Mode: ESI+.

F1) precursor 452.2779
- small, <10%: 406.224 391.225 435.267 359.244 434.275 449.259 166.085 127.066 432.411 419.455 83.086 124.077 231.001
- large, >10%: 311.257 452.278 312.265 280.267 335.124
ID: Lipid: LPE 16:1 (C21H42NO7P, [M+H]+). RT = 5.5 min.
Annotated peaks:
452.278 = C21H43NO7P+ precursor
391.225 = C19H36O6P+
311.257 = C19H35O3+
280.267 = C18H34NO+
124.077 = C7H10NO+
83.086 = C6H11+

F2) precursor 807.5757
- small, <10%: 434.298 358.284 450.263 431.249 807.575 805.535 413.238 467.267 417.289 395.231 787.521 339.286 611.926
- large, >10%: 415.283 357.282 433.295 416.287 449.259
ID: Ion formula C48H80NaO8+; adduct and structure open. Class: Steroids and steroid derivatives. RT = 5.2 min.
Annotated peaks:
807.575 = C48H80NaO8+ precursor
449.259 = C25H37O7+
431.249 = C25H35O6+
413.238 = C25H33O5+
357.282 = C24H37O2+

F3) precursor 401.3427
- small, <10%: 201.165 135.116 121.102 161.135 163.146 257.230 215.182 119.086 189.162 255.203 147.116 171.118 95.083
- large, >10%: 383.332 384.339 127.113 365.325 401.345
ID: Ion formula C27H45O2+; adduct and structure open. Class: Steroids and steroid derivatives. RT = 5.3 min.
Annotated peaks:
401.345 = C27H45O2+ precursor
383.332 = C27H43O+
365.325 = C27H41+
257.230 = C19H29+
215.182 = C16H23+
201.165 = C15H21+
171.118 = C13H15+
147.116 = C11H15+
135.116 = C10H15+
127.113 = C8H15O+
121.102 = C9H13+
119.086 = C9H11+

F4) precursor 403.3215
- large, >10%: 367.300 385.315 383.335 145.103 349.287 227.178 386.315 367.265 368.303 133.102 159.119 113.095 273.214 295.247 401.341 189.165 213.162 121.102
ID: Ion formula C26H43O3+; adduct and structure open. Class: Steroids and steroid derivatives. RT = 5.3 min.
Annotated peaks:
385.315 = C26H41O2+
367.300 = C26H39O+
189.165 = C14H21+
159.119 = C12H15+
145.103 = C11H13+
133.102 = C10H13+
121.102 = C9H13+
113.095 = C7H13O+

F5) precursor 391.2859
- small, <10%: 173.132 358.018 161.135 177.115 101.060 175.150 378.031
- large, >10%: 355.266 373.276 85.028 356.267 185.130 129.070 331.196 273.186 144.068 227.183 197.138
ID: Ion formula C24H39O4+; adduct and structure open. RT = 5.1 min.
Annotated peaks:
373.276 = C24H37O3+
355.266 = C24H35O2+
273.186 = C18H25O2+
175.150 = C13H19+
173.132 = C13H17+
129.070 = C10H9+
101.060 = C5H9O2+
85.028 = C4H5O2+

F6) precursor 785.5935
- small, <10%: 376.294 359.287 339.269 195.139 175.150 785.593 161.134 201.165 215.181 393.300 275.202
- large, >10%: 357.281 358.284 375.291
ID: Ion formula C48H81O8+; adduct and structure open. Class: Steroids and steroid derivatives. RT = 5.2 min.
Annotated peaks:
785.593 = C48H81O8+ precursor
375.291 = C24H39O3+
357.281 = C24H37O2+

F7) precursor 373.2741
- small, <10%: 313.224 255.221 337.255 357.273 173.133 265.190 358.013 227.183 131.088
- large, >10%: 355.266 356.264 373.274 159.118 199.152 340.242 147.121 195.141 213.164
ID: Ion formula C24H37O3+; adduct and structure open. Class: Steroids and steroid derivatives. RT = 5.1 min.
Annotated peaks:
373.274 = C24H37O3+ precursor
355.266 = C24H35O2+
337.255 = C24H33O+
227.183 = C17H23+
213.164 = C16H21+
195.141 = C12H19O2+
173.133 = C13H17+
159.118 = C12H15+

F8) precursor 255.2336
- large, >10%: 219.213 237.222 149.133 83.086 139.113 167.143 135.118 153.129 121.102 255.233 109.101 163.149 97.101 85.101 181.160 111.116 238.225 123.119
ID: Ion formula C16H31O2+; adduct and structure open. Class: Fatty Acyls. RT = 5.7 min.
Annotated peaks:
255.233 = C16H31O2+ precursor
237.222 = C16H29O+
219.213 = C16H27+
181.160 = C12H21O+
167.143 = C11H19O+
153.129 = C10H17O+
139.113 = C9H15O+
135.118 = C10H15+
123.119 = C9H15+
121.102 = C9H13+
111.116 = C8H15+
109.101 = C8H13+
97.101 = C7H13+
85.101 = C6H13+
83.086 = C6H11+

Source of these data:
Organism or sample type: Homo sapiens
Acquired on: impact
Study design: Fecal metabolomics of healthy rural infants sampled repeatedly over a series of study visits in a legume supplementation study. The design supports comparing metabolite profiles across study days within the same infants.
Time: day 18
Extract: ethanol-water (9:1)
Method: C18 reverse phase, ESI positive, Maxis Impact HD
Material: feces
Clinical group: healthy
Data set: Malawi Legume Study
